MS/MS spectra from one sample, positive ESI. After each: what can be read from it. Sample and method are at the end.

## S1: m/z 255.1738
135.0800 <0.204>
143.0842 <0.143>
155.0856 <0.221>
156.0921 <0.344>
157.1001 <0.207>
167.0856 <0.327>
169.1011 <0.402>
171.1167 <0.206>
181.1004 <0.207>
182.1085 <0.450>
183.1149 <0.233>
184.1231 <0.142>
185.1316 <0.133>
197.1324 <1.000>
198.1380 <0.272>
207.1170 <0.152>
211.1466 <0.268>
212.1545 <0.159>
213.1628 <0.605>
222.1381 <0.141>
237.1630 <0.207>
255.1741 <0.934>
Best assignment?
The ion is C18H23O+. Elutes at 254 s.
Peak assignments: 255.1741 precursor; 237.1630 C18H21+ loss of H2O; 213.1628 C16H21+ loss of C2H2O; 212.1545 C16H20+•; 211.1466 C16H19+ loss of C2H4O; 207.1170 C16H15+ loss of C2H8O; 197.1324 C15H17+ loss of C3H6O; 185.1316 C14H17+ loss of C4H6O; 182.1085 C14H14+•; 181.1004 C14H13+ loss of C4H10O; 171.1167 C13H15+ loss of C5H8O; 169.1011 C13H13+ loss of C5H10O; 167.0856 C13H11+ loss of C5H12O; 157.1001 C12H13+ loss of C6H10O; 155.0856 C12H11+ loss of C6H12O; 135.0800 C9H11O+ loss of C9H12

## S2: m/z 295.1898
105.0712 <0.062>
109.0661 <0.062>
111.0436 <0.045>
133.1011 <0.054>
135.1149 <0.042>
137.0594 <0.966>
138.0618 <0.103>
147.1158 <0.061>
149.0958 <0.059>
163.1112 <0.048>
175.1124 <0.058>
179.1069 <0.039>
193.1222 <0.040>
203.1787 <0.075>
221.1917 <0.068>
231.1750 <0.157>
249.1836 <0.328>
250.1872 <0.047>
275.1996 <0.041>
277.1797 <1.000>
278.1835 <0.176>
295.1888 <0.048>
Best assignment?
C17H27O4+; most likely C17H26O4 as [M+H]+. No structure assigned. Elutes at 257 s.
Peak assignments: 295.1888 precursor; 277.1797 C17H25O3+ loss of H2O; 249.1836 C16H25O2+ loss of CH2O2; 231.1750 C16H23O+ loss of CH2O2 + H2O; 203.1787 C15H23+ loss of C2H4O4; 175.1124 C12H15O+ loss of C5H12O3; 163.1112 C11H15O+ loss of C6H12O3; 149.0958 C10H13O+ loss of C7H14O3; 147.1158 C11H15+ loss of C6H12O4; 137.0594 C8H9O2+ loss of C9H18O2; 111.0436 C6H7O2+ loss of C11H20O2

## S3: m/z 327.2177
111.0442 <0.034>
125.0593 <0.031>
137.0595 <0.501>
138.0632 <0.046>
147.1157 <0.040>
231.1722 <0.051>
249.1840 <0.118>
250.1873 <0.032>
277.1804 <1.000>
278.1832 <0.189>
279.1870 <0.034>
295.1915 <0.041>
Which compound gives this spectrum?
C18H31O5+; most likely C18H30O5 as [M+H]+. No structure assigned. Elutes at 258 s.
Peak assignments: 295.1915 C17H27O4+ loss of CH4O; 277.1804 C17H25O3+ loss of CH6O2; 249.1840 C16H25O2+ loss of C2H6O3; 147.1157 C11H15+ loss of C7H16O5; 137.0595 C8H9O2+ loss of C10H22O3
Possible structures for C18H30O5 [M+H]+ (probability): 11-(2-methoxy-3,4-dimethyl-5-oxofuran-2-yl)undecanoic acid, COC1(CCCCCCCCCCC(=O)O)OC(=O)C(C)=C1C 41%; COC(=O)CCCCCCCCCCC1(O)OC(=O)C(C)=C1C 11%; none of these 48%

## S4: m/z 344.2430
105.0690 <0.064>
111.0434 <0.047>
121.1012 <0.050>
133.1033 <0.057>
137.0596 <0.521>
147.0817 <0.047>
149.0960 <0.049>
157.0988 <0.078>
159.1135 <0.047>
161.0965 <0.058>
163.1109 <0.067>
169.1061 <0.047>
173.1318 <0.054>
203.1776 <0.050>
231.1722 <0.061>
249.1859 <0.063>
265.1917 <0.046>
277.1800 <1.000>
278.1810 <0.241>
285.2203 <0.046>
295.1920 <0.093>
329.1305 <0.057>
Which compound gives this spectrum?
C18H34NO5+; most likely C18H30O5 as [M+NH4]+. No structure assigned. Elutes at 259 s.
Peak assignments: 295.1920 C17H27O4+ loss of CH7NO; 277.1800 C17H25O3+ loss of CH9NO2; 249.1859 C16H25O2+ loss of C2H9NO3; 173.1318 C13H17+ loss of C5H17NO5; 163.1109 C11H15O+ loss of C7H19NO4; 161.0965 C11H13O+ loss of C7H21NO4; 149.0960 C10H13O+ loss of C8H21NO4; 137.0596 C8H9O2+; 121.1012 C9H13+; 111.0434 C6H7O2+; 105.0690 C8H9+
Possible structures for C18H30O5 [M+NH4]+ (probability): 11-(2-methoxy-3,4-dimethyl-5-oxofuran-2-yl)undecanoic acid, COC1(CCCCCCCCCCC(=O)O)OC(=O)C(C)=C1C 21%; COC(=O)CCCCCCCCCCC1(O)OC(=O)C(C)=C1C 5%; methyl 13-oxo-13-(2-oxooxolan-3-yl)tridecanoate, COC(=O)CCCCCCCCCCCC(=O)C1CCOC1=O 4%; none of these 70%

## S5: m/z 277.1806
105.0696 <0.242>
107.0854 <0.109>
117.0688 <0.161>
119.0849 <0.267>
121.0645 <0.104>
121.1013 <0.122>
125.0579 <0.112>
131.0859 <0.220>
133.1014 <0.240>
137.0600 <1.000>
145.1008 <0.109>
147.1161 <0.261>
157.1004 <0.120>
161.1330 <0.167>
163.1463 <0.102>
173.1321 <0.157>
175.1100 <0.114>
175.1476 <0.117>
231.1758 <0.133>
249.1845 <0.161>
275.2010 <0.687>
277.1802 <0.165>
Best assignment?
The ion is C17H25O3+. Elutes at 259 s.
Peak assignments: 277.1802 precursor; 249.1845 C16H25O2+ loss of CO; 231.1758 C16H23O+ loss of CH2O2; 175.1476 C13H19+ loss of C4H6O3; 173.1321 C13H17+ loss of C4H8O3; 161.1330 C12H17+ loss of C5H8O3; 157.1004 C12H13+ loss of C5H12O3; 147.1161 C11H15+ loss of C6H10O3; 137.0600 C8H9O2+ loss of C9H16O; 131.0859 C10H11+ loss of C7H14O3; 121.1013 C9H13+ loss of C8H12O3; 121.0645 C8H9O+ loss of C9H16O2; 119.0849 C9H11+ loss of C8H14O3; 117.0688 C9H9+ loss of C8H16O3; 107.0854 C8H11+ loss of C9H14O3; 105.0696 C8H9+ loss of C9H16O3

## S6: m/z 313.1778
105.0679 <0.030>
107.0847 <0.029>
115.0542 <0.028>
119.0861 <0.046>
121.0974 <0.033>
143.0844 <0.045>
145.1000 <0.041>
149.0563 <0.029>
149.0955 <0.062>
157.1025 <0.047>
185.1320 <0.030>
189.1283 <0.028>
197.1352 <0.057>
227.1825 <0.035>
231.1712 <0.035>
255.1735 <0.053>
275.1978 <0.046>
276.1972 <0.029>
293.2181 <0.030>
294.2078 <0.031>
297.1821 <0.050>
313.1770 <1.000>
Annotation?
The ion is C18H26NaO3+. Elutes at 261 s.
Peak assignments: 313.1770 precursor; 231.1712 C14H24NaO+ loss of C4H2O2; 189.1283 C13H17O+ loss of C5H9NaO2; 185.1320 C14H17+ loss of C4H9NaO3; 149.0955 C10H13O+ loss of C8H13NaO2; 149.0563 C7H10NaO2+ loss of C11H16O; 143.0844 C11H11+ loss of C7H15NaO3; 119.0861 C9H11+ loss of C9H15NaO3; 115.0542 C9H7+ loss of C9H19NaO3; 107.0847 C8H11+

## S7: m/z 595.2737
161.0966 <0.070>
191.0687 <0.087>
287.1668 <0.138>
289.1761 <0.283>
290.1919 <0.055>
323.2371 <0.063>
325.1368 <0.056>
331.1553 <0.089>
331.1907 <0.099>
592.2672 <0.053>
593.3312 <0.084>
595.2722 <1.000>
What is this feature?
Unassigned. Elutes at 267 s.

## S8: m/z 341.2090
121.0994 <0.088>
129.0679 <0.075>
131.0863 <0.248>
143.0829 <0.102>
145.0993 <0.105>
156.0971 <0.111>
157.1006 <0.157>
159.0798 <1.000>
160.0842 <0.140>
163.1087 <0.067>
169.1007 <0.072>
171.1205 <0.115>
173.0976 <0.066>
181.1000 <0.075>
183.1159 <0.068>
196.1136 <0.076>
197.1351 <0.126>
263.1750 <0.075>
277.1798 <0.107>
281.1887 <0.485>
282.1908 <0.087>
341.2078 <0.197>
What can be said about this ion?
The ion is C22H29O3+. Elutes at 267 s.
Peak assignments: 341.2078 precursor; 281.1887 C20H25O+ loss of C2H4O2; 277.1798 C17H25O3+ loss of C5H4; 183.1159 C14H15+ loss of C8H14O3; 181.1000 C14H13+ loss of C8H16O3; 169.1007 C13H13+ loss of C9H16O3; 159.0798 C11H11O+ loss of C11H18O2; 157.1006 C12H13+ loss of C10H16O3; 131.0863 C10H11+
Possible structures (probability): CC(=O)OC(=O)C=C(C)C=CC=C(C)C=CC1=C(C)C=CCC1(C)C as [M+H]+ 9%; CC(=O)OC1CC(C)(C)C(=C=CC(C)=CC=CC(C)=CC=O)C(C)(O)C1 as [M+H-H2O]+ 4%; none of these 87%

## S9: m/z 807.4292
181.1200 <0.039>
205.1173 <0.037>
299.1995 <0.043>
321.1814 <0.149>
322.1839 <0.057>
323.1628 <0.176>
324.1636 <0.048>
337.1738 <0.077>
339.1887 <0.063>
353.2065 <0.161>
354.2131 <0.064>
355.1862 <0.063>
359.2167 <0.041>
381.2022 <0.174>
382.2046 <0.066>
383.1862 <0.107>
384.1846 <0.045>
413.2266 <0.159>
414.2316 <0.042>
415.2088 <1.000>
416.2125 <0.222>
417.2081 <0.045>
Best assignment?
The ion is C44H64NaO12+. Elutes at 269 s.
Peak assignments: 413.2266 C32H29+; 383.1862 C23H27O5+; 381.2022 C22H30NaO4+; 359.2167 C20H32NaO4+; 355.1862 C20H28NaO4+; 353.2065 C21H30NaO3+; 321.1814 C20H26NaO2+

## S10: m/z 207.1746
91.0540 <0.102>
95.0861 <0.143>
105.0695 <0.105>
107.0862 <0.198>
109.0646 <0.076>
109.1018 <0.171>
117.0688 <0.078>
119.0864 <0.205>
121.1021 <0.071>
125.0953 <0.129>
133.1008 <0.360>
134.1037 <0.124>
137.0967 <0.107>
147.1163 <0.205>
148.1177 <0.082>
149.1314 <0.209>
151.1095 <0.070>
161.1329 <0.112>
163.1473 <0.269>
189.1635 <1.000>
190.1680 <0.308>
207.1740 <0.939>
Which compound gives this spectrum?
The ion is C14H23O+. Elutes at 323 s.
Peak assignments: 207.1740 precursor; 189.1635 C14H21+ loss of H2O; 163.1473 C12H19+ loss of C2H4O; 161.1329 C12H17+ loss of C2H6O; 149.1314 C11H17+ loss of C3H6O; 147.1163 C11H15+ loss of C3H8O; 137.0967 C9H13O+ loss of C5H10; 125.0953 C8H13O+ loss of C6H10; 121.1021 C9H13+ loss of C5H10O; 119.0864 C9H11+ loss of C5H12O; 109.1018 C8H13+ loss of C6H10O; 109.0646 C7H9O+ loss of C7H14; 107.0862 C8H11+ loss of C6H12O; 105.0695 C8H9+ loss of C6H14O; 95.0861 C7H11+ loss of C7H12O; 91.0540 C7H7+ loss of C7H16O

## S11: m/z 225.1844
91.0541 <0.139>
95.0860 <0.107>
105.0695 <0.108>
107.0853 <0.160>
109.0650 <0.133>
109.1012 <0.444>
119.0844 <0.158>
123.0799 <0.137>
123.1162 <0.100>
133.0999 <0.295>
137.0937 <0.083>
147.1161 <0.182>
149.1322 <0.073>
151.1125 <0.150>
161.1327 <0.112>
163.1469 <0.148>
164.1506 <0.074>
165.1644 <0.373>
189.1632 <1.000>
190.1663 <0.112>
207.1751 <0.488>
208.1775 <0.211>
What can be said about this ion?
Level 3: related to the [M+H-H2O]+ ion of 3-hydroxylauric acid, CCCCCCCCCC(O)CC(=O)O, with +C2H2 (+26.0157 Da). (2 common, 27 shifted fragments) Ion formula C14H25O2+. Most simply C2H2 more (two carbons and a double bond), position undetermined. The formula is firmer than the structure. Elutes at 324 s.
Peak assignments: 207.1751 C14H23O+ loss of H2O; 189.1632 C14H21+ loss of 2 H2O; 165.1644 C12H21+ loss of C2H4O2; 163.1469 C12H19+ loss of C2H6O2; 161.1327 C12H17+ loss of C2H8O2; 151.1125 C10H15O+ loss of C4H10O; 149.1322 C11H17+ loss of C3H8O2; 147.1161 C11H15+ loss of C3H10O2; 123.1162 C9H15+ loss of C5H10O2; 123.0799 C8H11O+ loss of C6H14O; 119.0844 C9H11+ loss of C5H14O2; 109.1012 C8H13+ loss of C6H12O2; 109.0650 C7H9O+ loss of C7H16O; 107.0853 C8H11+ loss of C6H14O2; 105.0695 C8H9+ loss of C6H16O2; 95.0860 C7H11+ loss of C7H14O2; 91.0541 C7H7+ loss of C7H18O2

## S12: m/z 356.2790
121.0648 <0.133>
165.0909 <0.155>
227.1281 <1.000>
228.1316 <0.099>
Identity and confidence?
The ion is C20H38NO4+. Likely class: Benzene and substituted derivatives. Elutes at 333 s.
Peak assignments: 227.1281 C12H19O4+ loss of C8H19N; 165.0909 C10H13O2+ loss of C10H25NO2; 121.0648 C8H9O+

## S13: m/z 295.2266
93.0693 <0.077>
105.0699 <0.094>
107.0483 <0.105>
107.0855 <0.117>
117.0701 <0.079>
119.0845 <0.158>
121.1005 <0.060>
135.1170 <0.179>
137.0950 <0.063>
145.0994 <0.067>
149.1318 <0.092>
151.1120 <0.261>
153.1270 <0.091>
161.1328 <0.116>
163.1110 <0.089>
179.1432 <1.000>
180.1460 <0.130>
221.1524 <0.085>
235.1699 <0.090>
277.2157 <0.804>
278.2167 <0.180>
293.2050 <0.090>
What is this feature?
Tentative: FA 18:3;O (C18H30O3, [M+H]+). Belongs to fatty acid. Elutes at 345 s.
Peak assignments: 277.2157 C18H29O2+ loss of H2O; 235.1699 C15H23O2+ loss of C3H8O; 221.1524 C14H21O2+ loss of C4H10O; 179.1432 C12H19O+ loss of C6H12O2; 163.1110 C11H15O+ loss of C7H16O2; 161.1328 C12H17+ loss of C6H14O3; 151.1120 C10H15O+ loss of C8H16O2; 149.1318 C11H17+ loss of C7H14O3; 137.0950 C9H13O+ loss of C9H18O2; 135.1170 C10H15+ loss of C8H16O3; 121.1005 C9H13+ loss of C9H18O3; 119.0845 C9H11+ loss of C9H20O3; 107.0855 C8H11+ loss of C10H20O3; 105.0699 C8H9+ loss of C10H22O3; 93.0693 C7H9+

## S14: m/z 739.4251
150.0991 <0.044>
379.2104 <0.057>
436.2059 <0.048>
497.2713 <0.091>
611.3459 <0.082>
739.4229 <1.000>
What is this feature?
Unassigned. Elutes at 409 s.

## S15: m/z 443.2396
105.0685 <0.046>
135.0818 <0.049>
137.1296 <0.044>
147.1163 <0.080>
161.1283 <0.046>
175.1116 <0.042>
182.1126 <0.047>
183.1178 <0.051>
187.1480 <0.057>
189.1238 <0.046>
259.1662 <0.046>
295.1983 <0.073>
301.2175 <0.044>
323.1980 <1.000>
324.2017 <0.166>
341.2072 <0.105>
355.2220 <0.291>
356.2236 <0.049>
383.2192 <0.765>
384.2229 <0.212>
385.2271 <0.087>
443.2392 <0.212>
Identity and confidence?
C24H36NaO6+; most likely C24H36O6 as [M+Na]+. No structure assigned. Elutes at 436 s.
Peak assignments: 443.2392 precursor; 383.2192 C22H32NaO4+ loss of C2H4O2; 355.2220 C21H32NaO3+ loss of C3H4O3; 341.2072 C20H30NaO3+ loss of C4H6O3; 323.1980 C20H28NaO2+ loss of C4H8O4; 301.2175 C20H29O2+ loss of C4H7NaO4; 259.1662 C15H24NaO2+ loss of C9H12O4; 189.1238 C11H18NaO+; 187.1480 C14H19+; 183.1178 C14H15+; 175.1116 C12H15O+; 147.1163 C11H15+

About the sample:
Source: Cyanobacteria
Instrument: maXis
Dataset: Cyanobacteria Plate 32 33 34
